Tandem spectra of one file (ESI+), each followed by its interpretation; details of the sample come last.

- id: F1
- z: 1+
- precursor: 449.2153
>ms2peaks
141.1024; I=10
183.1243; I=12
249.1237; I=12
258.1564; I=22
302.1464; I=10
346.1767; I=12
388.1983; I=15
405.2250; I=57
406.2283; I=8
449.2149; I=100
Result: Likely formula C20H28N6O6 ([M+H]+, ion C20H29N6O6+). Confidence 0.97. tR 1.7 min.

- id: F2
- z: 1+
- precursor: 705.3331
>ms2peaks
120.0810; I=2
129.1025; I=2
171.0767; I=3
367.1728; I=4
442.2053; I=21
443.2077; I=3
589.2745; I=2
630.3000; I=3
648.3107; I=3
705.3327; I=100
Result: Fragments: 630.3000 C34H38F2N7O3+, 171.0767 C7H11N2O3+. Ion C36H43F2N8O5+; neutral C36H42F2N8O5, RDBE 19; structure open. tR 1.8 min.

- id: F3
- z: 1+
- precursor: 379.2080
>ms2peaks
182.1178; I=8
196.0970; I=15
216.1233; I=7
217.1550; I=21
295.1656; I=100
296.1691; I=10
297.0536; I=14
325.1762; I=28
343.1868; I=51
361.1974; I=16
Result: Likely formula C16H30N2O8 ([M+H]+, ion C16H31N2O8+). Confidence 0.96. tR 1.8 min.
Ranked candidates for C16H30N2O8 [M+H]+: CC(C)C(NC(=O)C(NCC(=O)C(O)C(O)C(O)CO)C(C)C)C(=O)O (in silico) 0.15; CC(C)C(NC(=O)C(NCC1(O)OCC(O)C(O)C1O)C(C)C)C(=O)O (in silico) 0.04; something else 0.81

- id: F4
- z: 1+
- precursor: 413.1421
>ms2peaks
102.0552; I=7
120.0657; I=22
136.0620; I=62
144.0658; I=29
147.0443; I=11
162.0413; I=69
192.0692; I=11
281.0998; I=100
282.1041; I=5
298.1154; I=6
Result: C15H20N6O8, [M+H]+: N6-Threonylcarbamoyladenosine or an isomer (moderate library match). CC(O)C(NC(=O)Nc1ncnc2c1ncn2C1OC(CO)C(O)C1O)C(=O)O. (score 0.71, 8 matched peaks). tR 1.8 min.

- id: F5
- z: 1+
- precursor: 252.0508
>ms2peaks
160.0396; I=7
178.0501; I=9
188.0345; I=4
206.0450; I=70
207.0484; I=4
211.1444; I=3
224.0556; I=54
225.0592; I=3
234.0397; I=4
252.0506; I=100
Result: Likely formula C11H9NO6 ([M+H]+, ion C11H10NO6+). Confidence 0.94. tR 2.0 min.
Ranked candidates for C11H9NO6 [M+H]+: O=C(O)c1cc(C(=O)O)c2c(n1)C(O)C(O)C=C2 (in silico) 0.13; something else 0.87

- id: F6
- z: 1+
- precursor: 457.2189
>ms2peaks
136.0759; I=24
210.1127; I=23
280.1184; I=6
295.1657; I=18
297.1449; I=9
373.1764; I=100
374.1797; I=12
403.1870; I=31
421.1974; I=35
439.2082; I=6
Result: Fragments: 421.1974 C21H29N2O7+, 373.1764 C20H25N2O5+. Likely formula C21H32N2O9 ([M+H]+, ion C21H33N2O9+). Confidence 0.90. tR 2.0 min.

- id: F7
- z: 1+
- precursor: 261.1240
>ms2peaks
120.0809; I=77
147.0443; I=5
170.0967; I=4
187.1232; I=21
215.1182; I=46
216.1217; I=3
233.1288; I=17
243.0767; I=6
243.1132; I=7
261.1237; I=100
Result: Ion formula C14H17N2O3+; adduct and structure open. Class: Carboxylic acids and derivatives. Possibly formed in the source. Confidence 1.00. tR 2.1 min.

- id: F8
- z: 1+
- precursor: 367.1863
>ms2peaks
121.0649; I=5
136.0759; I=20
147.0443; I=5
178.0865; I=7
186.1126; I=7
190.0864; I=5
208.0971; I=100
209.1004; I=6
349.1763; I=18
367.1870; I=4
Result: Likely formula C18H26N2O6 ([M+H]+, ion C18H27N2O6+). Confidence 0.97. tR 2.1 min.

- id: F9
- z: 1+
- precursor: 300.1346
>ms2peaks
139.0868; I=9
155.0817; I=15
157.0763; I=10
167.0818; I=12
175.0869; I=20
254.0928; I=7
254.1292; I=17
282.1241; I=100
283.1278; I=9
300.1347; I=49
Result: Likely formula C16H17N3O3 ([M+H]+, ion C16H18N3O3+). Confidence 0.96. tR 2.3 min.
Ranked candidates for C16H17N3O3 [M+H]+: O=C1C2CC3(O)c4ccccc4NC3N2C(=O)C2CCCN12 0.45; O=C1NC(CC23OC2Nc2ccccc23)C(=O)N2CCCC12 (in silico) 0.03; something else 0.52

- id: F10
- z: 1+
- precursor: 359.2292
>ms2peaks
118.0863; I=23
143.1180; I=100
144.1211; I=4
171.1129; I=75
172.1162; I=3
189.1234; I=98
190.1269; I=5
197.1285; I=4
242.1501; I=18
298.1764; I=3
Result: Assigned ions: 189.1234 C8H17N2O3+, 143.1180 C7H15N2O+. Likely formula C16H30N4O5 ([M+H]+, ion C16H31N4O5+). Confidence 0.96. tR 2.3 min.

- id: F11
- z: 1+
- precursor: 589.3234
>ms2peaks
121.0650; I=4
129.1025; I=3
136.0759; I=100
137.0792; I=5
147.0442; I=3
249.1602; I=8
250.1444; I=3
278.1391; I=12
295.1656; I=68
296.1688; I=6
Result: Ion formula C30H45N4O8+; adduct and structure open. Class: Carboxylic acids and derivatives. Confidence 0.99. tR 2.3 min.

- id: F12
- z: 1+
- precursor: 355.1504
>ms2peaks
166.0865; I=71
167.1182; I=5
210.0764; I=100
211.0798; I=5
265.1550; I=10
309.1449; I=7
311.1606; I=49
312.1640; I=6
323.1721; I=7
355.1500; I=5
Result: Likely formula C16H22N2O7 ([M+H]+, ion C16H23N2O7+). Confidence 0.91. tR 2.5 min.

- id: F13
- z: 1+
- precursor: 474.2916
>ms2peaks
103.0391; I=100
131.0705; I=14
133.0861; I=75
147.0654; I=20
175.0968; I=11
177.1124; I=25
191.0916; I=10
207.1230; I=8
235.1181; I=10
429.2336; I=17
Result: Peaks explained: 429.2336 C18H37O11+, 177.1124 C8H17O4+, 147.0654 C6H11O4+, 133.0861 C6H13O3+, 131.0705 C6H11O3+, 103.0391 C4H7O3+. Likely formula C20H40O11 ([M+NH4]+, ion C20H44NO11+). Confidence 0.97. tR 2.5 min.

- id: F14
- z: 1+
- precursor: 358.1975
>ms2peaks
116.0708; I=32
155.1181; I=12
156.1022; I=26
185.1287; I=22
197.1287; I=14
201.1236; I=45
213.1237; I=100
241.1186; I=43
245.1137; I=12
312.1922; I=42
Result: Assigned ions: 241.1186 C11H17N2O4+, 213.1237 C10H17N2O3+, 201.1236 C9H17N2O3+. Likely formula C16H27N3O6 ([M+H]+, ion C16H28N3O6+). Confidence 0.99. tR 2.5 min.

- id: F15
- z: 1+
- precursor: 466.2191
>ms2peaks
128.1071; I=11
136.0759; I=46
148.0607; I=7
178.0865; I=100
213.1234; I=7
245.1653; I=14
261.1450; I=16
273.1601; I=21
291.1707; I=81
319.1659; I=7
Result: Likely formula C22H31N3O8 ([M+H]+, ion C22H32N3O8+). Confidence 0.92. tR 2.6 min.

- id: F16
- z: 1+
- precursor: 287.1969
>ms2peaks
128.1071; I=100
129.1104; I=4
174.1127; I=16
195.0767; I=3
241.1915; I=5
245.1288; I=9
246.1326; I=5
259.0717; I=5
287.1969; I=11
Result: Likely formula C14H26N2O4 ([M+H]+, ion C14H27N2O4+). Confidence 0.98. tR 2.6 min.

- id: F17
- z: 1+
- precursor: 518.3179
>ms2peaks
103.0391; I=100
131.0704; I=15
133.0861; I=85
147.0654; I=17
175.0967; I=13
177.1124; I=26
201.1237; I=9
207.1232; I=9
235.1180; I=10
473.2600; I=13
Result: Likely formula C22H44O12 ([M+NH4]+, ion C22H48NO12+). Confidence 0.97. tR 2.7 min.
Ranked candidates for C22H44O12 [M+NH4]+: CCOC(=O)COCCOCCOCCOCCOCCOCCOCCOCCOCCO (in silico) 0.12; something else 0.88

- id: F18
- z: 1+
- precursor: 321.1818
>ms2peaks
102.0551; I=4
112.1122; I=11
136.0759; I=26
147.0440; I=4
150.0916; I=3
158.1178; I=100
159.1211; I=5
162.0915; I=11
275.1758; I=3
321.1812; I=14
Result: Fragments: 158.1178 C8H16NO2+, 136.0759 C8H10NO+, 112.1122 C7H14N+. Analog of tyrosyl-proline (NC(Cc1ccc(O)cc1)C(=O)N1CCCC1C(=O)O); mass difference +42.0470, +C3H6. Formula C17H24N2O4, [M+H]+. The link is tentative. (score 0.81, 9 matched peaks). tR 2.7 min.

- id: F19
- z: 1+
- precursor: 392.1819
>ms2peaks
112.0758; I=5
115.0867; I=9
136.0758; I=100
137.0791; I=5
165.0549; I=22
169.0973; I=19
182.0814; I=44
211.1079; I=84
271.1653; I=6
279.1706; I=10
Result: Likely formula C19H25N3O6 ([M+H]+, ion C19H26N3O6+). Confidence 0.78. tR 2.8 min.

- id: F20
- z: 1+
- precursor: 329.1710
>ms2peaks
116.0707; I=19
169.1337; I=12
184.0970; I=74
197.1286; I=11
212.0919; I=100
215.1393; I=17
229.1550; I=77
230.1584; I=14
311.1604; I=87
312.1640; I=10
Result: Peaks explained: 311.1604 C15H23N2O5+, 212.0919 C10H14NO4+. Likely formula C15H24N2O6 ([M+H]+, ion C15H25N2O6+). Confidence 0.97. tR 2.8 min.

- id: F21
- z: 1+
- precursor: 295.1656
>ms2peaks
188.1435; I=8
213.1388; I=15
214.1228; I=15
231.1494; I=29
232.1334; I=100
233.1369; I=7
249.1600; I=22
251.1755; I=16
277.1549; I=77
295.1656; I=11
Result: Ion formula C15H23N2O4+; adduct and structure open. Confidence 1.00. tR 2.8 min.

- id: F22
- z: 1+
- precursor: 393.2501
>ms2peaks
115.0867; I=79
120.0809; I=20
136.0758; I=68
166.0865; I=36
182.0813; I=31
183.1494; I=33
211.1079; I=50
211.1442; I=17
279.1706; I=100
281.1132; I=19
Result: Assigned ions: 279.1706 C15H23N2O3+, 211.1079 C10H15N2O3+, 136.0758 C8H10NO+, 115.0867 C5H11N2O+. Likely formula C20H32N4O4 ([M+H]+, ion C20H33N4O4+). Confidence 0.79. tR 2.8 min.

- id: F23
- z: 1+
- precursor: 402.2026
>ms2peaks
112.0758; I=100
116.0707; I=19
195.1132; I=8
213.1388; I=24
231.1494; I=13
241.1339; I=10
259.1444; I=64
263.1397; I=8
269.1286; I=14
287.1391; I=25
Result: Likely formula C21H27N3O5 ([M+H]+, ion C21H28N3O5+). Confidence 0.94. tR 2.8 min.

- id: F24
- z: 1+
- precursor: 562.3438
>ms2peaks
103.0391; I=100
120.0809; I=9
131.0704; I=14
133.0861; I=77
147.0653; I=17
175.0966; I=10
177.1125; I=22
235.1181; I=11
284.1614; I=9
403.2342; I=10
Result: Likely formula C24H48O13 ([M+NH4]+, ion C24H52NO13+). Confidence 0.94. tR 2.8 min.

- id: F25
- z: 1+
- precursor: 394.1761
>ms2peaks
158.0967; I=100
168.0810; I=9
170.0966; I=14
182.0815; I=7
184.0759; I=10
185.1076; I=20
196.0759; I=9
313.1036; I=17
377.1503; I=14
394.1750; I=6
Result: Fragment formulas: 377.1503 C22H21N2O4+, 196.0759 C13H10NO+, 185.1076 C12H13N2+, 184.0759 C12H10NO+, 170.0966 C12H12N+, 158.0967 C11H12N+. Likely formula C22H23N3O4 ([M+H]+, ion C22H24N3O4+). Confidence 0.99. tR 2.8 min.
Ranked candidates for C22H23N3O4 [M+H]+: CC1NC(C(=O)NC(Cc2ccc(O)cc2)C(=O)O)Cc2c1[nH]c1ccccc21 (in silico) 0.16; something else 0.84

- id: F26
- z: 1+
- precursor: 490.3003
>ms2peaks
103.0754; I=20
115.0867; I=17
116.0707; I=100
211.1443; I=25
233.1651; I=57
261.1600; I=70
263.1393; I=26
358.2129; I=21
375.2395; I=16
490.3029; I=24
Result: Likely formula C25H39N5O5 ([M+H]+, ion C25H40N5O5+). Confidence 0.99. tR 3.0 min.

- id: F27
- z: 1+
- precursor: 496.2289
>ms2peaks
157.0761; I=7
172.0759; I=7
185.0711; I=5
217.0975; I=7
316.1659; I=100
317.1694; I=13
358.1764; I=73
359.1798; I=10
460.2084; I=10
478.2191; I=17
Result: Likely formula C23H33N3O9 ([M+H]+, ion C23H34N3O9+). Class: Carboxylic acids and derivatives. Confidence 0.98. tR 3.0 min.

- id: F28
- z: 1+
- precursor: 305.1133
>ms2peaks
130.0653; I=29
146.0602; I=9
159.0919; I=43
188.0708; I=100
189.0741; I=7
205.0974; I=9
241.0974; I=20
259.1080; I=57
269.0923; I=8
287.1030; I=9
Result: Neutral formula C15H16N2O5 ([M+H]+); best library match 2-(3-carboxypropanoylamino)-3-indol-3-ylpropanoic acid, SMILES c1(CC(NC(=O)CCC(=O)O)C(=O)O)c[nH]c2ccccc12. Isomers are not excluded. tR 3.0 min.

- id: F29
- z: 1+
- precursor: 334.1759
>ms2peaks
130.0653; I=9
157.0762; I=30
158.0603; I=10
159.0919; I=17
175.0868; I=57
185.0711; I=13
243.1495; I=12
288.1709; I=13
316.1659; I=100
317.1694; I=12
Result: Likely formula C17H23N3O4 ([M+H]+, ion C17H24N3O4+). Confidence 0.98. tR 3.0 min.
Ranked candidates for C17H23N3O4 [M+H]+: CC(C)CC(NC(=O)C(N)CC1C(=O)Nc2ccccc21)C(=O)O 0.09; CCC(C)C(NC(=O)C1CC2(O)c3ccccc3NC2N1)C(=O)O (in silico) 0.06; CC(C)CC(NC(=O)C1CC2(O)c3ccccc3NC2N1)C(=O)O (in silico) 0.03; something else 0.82

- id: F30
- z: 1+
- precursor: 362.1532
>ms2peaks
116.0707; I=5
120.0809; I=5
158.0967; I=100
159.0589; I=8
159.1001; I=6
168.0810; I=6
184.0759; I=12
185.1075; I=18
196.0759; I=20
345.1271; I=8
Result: Likely formula C18H23N3O3S ([M+H]+, ion C18H24N3O3S+). Confidence 1.00. tR 3.0 min.
Ranked candidates for C18H23N3O3S [M+H]+: CSCCC(NC(=O)C1Cc2c([nH]c3ccccc23)C(C)N1)C(=O)O (in silico) 0.18; something else 0.82

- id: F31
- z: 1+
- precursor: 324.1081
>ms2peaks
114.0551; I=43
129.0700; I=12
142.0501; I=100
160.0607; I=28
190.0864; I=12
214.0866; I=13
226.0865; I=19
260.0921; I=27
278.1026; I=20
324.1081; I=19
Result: Likely formula C15H17NO7 ([M+H]+, ion C15H18NO7+). Confidence 0.97. tR 3.0 min.

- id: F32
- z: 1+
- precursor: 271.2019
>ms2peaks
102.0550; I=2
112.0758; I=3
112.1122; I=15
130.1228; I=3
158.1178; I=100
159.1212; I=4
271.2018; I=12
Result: Fragment formulas: 158.1178 C8H16NO2+, 112.1122 C7H14N+. Likely formula C14H26N2O3 ([M+H]+, ion C14H27N2O3+). Class: Carboxylic acids and derivatives. Confidence 0.94. tR 3.1 min.
Ranked candidates for C14H26N2O3 [M+H]+: CC(C)CC(NC(C)C(=O)NC1CCCC1)C(=O)O 0.45; CC(C)CC(NC(C)C(=O)N1CCCCC1)C(=O)O 0.19; something else 0.36

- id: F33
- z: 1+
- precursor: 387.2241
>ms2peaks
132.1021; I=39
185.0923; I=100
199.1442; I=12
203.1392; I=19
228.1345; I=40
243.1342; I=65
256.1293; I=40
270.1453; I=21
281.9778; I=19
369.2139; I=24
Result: Likely formula C17H30N4O6 ([M+H]+, ion C17H31N4O6+). Confidence 0.96. tR 3.1 min.

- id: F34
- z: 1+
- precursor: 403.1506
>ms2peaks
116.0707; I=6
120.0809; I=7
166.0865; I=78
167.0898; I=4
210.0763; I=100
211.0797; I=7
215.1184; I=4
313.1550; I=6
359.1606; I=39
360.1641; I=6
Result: Likely formula C20H22N2O7 ([M+H]+, ion C20H23N2O7+). Confidence 0.89. tR 3.2 min.

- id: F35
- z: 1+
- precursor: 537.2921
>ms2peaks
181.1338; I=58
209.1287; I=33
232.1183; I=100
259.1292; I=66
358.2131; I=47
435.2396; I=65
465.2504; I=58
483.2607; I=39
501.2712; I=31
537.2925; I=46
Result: Fragment formulas: 259.1292 C11H19N2O5+, 232.1183 C10H18NO5+, 181.1338 C10H17N2O+. Likely formula C26H40N4O8 ([M+H]+, ion C26H41N4O8+). Confidence 0.96. tR 3.2 min.

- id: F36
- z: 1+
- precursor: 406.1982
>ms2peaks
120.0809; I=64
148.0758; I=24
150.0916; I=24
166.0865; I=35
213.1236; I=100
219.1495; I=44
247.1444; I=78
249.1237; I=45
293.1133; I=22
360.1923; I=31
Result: Fragments: 247.1444 C14H19N2O2+, 213.1236 C10H17N2O3+. Likely formula C20H27N3O6 ([M+H]+, ion C20H28N3O6+). Confidence 0.97. tR 3.2 min.

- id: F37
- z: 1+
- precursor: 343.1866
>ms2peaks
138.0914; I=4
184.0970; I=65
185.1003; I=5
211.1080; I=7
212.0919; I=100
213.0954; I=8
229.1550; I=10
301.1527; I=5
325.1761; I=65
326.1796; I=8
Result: Likely formula C16H26N2O6 ([M+H]+, ion C16H27N2O6+). Confidence 0.99. tR 3.3 min.
Ranked candidates for C16H26N2O6 [M+H]+: CCC(C)C(NC(=O)C1CCCN1C(=O)CCCC(=O)O)C(=O)O (in silico) 0.07; CC(C)CC(NC(=O)C1CCCN1C(=O)CCCC(=O)O)C(=O)O (in silico) 0.05; something else 0.88

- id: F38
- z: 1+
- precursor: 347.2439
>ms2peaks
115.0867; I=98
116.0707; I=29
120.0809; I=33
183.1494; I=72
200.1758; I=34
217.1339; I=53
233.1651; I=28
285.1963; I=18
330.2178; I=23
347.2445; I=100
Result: Best ion formula, uncertain: C19H31N4O2+. Confidence 0.59. tR 3.3 min.

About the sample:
Source: Brevibacillus sp. BC25
Mass spectrometer: Q Exactive
Preparation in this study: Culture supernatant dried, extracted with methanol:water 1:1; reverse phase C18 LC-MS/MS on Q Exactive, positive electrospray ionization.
Medium: R2A
Strain: Brevibacillus sp. BC25
Method: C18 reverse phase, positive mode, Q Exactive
Extract: methanol-water (1:1)
Material: culture supernatant
Title: Populus trees 153 microbial isolates
